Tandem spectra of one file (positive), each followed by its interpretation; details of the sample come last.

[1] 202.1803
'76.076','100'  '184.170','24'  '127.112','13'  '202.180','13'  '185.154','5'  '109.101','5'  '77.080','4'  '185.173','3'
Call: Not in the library, but it fragments like Lauric isopropanolamide (CCCCCCCCCCCC(=O)NCC(C)O) offset by -56.0626 = -C4H8. That gives C11H23NO2 ([M+H]+). Most simply C4H8 fewer (shorter chain), position undetermined. The formula is firmer than the structure. Elutes at 3.6 min.

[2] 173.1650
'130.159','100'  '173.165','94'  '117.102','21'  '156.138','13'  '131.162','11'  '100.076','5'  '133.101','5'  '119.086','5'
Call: Ion C9H21N2O+, likely [M+H]+ of C9H20N2O; structure open. Class: Organic carbonic acids and derivatives. Elutes at 3.7 min.
Structure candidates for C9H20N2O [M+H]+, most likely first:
1,1-dibutylurea, CCCCN(CCCC)C(N)=O: 46%
other: 54%

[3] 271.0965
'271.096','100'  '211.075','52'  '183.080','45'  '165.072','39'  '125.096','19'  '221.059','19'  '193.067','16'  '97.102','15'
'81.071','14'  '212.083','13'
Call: Fragment formulas: 221.059 C15H9O2+, 211.075 C14H11O2+, 183.080 C13H11O+. Ion C16H15O4+, likely [M+H]+ of C16H14O4; structure open. Class: Stilbenes. Elutes at 3.7 min.
Structure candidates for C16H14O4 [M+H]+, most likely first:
COc1cc(C=Cc2ccc(O)c(C=O)c2)ccc1O: 12%
COc1cc(C=Cc2ccc(O)cc2)cc(C=O)c1O (in silico): 5%
other: 83%

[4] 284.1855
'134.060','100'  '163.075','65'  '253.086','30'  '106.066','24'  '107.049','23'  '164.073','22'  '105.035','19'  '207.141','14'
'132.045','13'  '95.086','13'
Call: The ion is C15H26NO4+. Elutes at 3.8 min.

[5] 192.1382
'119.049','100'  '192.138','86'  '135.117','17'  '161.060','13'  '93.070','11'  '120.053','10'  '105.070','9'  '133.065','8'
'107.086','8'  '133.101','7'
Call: The ion is C12H18NO+. Elutes at 3.9 min.

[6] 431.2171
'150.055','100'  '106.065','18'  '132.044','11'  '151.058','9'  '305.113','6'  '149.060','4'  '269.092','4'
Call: Ion C23H31N2O6+, likely [M+H]+ of C23H30N2O6; structure open. Class: Benzene and substituted derivatives. Elutes at 3.9 min.
Structure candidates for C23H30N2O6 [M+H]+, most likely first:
O=C(Nc1ccc(Cc2ccc(NC(=O)OCCCCO)cc2)cc1)OCCCCO: 11%
CC(C)(CO)OC(=O)Nc1ccc(Cc2ccc(NC(=O)OC(C)(C)CO)cc2)cc1 (in silico): 3%
other: 86%

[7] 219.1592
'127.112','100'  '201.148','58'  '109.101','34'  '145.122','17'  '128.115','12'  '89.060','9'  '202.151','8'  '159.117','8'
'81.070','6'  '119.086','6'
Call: Assigned ions: 201.148 C11H21O3+, 127.112 C8H15O+. Ion C11H23O4+, likely [M+H]+ of C11H22O4; structure open. Class: Glycerolipids. Elutes at 3.9 min.

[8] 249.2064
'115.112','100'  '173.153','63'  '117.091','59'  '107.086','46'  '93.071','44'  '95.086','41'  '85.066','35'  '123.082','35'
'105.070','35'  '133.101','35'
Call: Peaks explained: 173.153 C10H21O2+, 117.091 C6H13O2+, 115.112 C7H15O+, 107.086 C8H11+. Ion C13H29O4+, likely [M+H]+ of C13H28O4; structure open. Class: Organooxygen compounds. Elutes at 4.0 min.

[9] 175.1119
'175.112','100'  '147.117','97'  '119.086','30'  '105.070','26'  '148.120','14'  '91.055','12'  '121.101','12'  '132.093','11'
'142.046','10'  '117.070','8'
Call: Fragment formulas: 147.117 C11H15+, 119.086 C9H11+, 105.070 C8H9+. The ion is C12H15O+. Elutes at 4.1 min.

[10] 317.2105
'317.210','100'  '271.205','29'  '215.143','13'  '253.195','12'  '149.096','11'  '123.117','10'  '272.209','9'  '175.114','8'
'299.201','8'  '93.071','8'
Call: Fragment formulas: 271.205 C19H27O+, 253.195 C19H25+, 215.143 C15H19O+. The ion is C20H29O3+. Elutes at 4.2 min.

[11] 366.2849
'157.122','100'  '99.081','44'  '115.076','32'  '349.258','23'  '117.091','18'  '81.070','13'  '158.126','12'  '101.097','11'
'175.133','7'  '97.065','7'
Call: Ion C18H40NO6+, likely [M+NH4]+ of C18H36O6; structure open. Elutes at 4.2 min.
Structure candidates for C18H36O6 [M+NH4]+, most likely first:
CC1COC(C)COC(C)COC(C)COC(C)COC(C)CO1: 7%
1,5,9,13,17,21-hexaoxacyclotetracosane, C1COCCCOCCCOCCCOCCCOCCCOC1: 4%
C=CCOCC(C)OCC(C)OCC(C)OCC(C)OCC(C)O: 4%
other: 85%

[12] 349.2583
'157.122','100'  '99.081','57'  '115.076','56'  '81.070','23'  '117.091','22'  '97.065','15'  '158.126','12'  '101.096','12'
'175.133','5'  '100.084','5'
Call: The ion is C18H37O6+. Another ion of the same compound would help confirm this. Elutes at 4.2 min.

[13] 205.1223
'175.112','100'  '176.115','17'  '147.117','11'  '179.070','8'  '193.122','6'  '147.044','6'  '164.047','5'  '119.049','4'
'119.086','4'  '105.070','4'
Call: The ion is C13H17O2+. Elutes at 4.2 min.

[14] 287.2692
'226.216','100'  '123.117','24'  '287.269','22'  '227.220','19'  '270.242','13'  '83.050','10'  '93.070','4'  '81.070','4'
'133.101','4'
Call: Assigned ions: 270.242 C16H32NO2+, 226.216 C14H28NO+, 123.117 C9H15+. Ion C16H35N2O2+, likely [M+H]+ of C16H34N2O2; structure open. Elutes at 4.2 min.
Structure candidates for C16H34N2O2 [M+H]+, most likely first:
N-[2-(2-hydroxyethylamino)ethyl]dodecanamide, CCCCCCCCCCCC(=O)NCCNCCO: 24%
other: 76%

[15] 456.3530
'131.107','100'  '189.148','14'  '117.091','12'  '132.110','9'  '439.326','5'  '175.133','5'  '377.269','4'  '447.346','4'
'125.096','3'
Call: Main product ions: 439.326 C22H47O8+, 189.148 C10H21O3+, 175.133 C9H19O3+, 131.107 C7H15O2+, 117.091 C6H13O2+. Ion C22H50NO8+, likely [M+NH4]+ of C22H46O8; structure open. Class: Organooxygen compounds. Elutes at 4.2 min.
Structure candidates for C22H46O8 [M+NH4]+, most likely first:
COCC(C)OCC(C)OCC(C)OCC(C)OCC(C)OCC(C)OCC(C)O: 23%
COC(C)COC(C)COC(C)COC(C)COC(C)COC(C)COC(C)CO: 6%
CC(O)CCOC(C)COC(C)COC(C)COC(C)COC(C)COC(C)CO: 3%
other: 68%

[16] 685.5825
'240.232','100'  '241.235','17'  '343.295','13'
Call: Assigned ions: 343.295 C19H39N2O3+, 240.232 C15H30NO+. The ion is C38H77N4O6+. Elutes at 4.3 min.
Structure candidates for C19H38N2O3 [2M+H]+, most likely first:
Lauramidopropyl betaine, CCCCCCCCCCCC(=O)NCCC[N+](C)(C)CC(=O)[O-]: 30%
other: 70%

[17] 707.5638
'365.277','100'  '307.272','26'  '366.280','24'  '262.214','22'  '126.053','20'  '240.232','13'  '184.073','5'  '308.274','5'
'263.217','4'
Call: Fragments: 262.214 C15H29NNaO+, 240.232 C15H30NO+, 126.053 C4H9NNaO2+. The ion is C38H76N4NaO6+. Class: Carboxylic acids and derivatives. Elutes at 4.3 min.

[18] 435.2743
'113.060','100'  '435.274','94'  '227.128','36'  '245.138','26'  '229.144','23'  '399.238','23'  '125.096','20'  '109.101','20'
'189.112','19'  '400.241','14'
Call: Precursor ion composition C25H39O6+; no structure assigned. Elutes at 4.3 min.

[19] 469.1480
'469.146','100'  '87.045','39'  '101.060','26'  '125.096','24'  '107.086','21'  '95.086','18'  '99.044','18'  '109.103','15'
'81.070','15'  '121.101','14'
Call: Ion C23H26NaO9+; neutral C23H26O9, RDBE 11; structure open. Elutes at 4.3 min.

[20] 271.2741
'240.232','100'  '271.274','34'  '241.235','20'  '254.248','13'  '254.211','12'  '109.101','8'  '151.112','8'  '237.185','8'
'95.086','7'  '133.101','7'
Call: Main product ions: 254.248 C16H32NO+, 240.232 C15H30NO+, 109.101 C8H13+. Ion C16H35N2O+, likely [M+H]+ of C16H34N2O; structure open. Elutes at 4.4 min.
Structure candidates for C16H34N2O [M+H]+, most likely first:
N-[3-(methylamino)propyl]dodecanamide, CCCCCCCCCCCC(=O)NCCCNC: 25%
other: 75%

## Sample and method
Study organism: Bike
MS platform: Q Exactive
Study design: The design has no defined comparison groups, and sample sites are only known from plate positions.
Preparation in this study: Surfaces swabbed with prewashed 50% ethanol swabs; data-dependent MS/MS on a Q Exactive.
Material: swab of bike, helmet or lock surface
Setting: bike and helmet surfaces
Extract: 50% ethanol swab
Dataset: Wide MS Course Human Habitat Group 1
Repository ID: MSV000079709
